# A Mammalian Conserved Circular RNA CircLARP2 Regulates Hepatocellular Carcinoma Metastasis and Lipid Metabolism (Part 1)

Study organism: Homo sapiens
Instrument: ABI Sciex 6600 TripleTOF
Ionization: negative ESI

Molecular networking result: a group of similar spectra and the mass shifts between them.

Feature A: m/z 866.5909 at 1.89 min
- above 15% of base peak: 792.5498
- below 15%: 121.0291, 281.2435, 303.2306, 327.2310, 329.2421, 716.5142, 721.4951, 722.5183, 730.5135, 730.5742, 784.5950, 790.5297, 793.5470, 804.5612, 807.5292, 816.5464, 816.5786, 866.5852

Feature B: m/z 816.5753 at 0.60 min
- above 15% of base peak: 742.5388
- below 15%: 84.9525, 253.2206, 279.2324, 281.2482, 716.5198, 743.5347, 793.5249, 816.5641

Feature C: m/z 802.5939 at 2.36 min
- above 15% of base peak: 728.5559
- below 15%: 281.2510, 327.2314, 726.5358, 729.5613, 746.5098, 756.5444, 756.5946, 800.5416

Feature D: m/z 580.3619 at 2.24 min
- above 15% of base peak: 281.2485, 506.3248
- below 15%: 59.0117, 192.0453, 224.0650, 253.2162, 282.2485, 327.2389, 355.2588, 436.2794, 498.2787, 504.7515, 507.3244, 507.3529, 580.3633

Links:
B vs C: delta m/z 13.9814, +O -H2
C vs D: delta m/z 222.2320, +C16H30
A vs B: delta m/z 50.0157, +C4H2

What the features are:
C: Level 3: C42H82NO7P | [M+CH3COO]- | PC O-34:2 or isomer.
B: Ion formula C44H83NO10P-; adduct and structure open. (p = 0.98)
D: Fragments: 506.3248 C25H49NO7P-, 281.2485 C18H33O2-. Ion formula C28H55NO9P-; adduct and structure open. (p = 1.00)
A: Ion formula C48H85NO10P-; adduct and structure open.
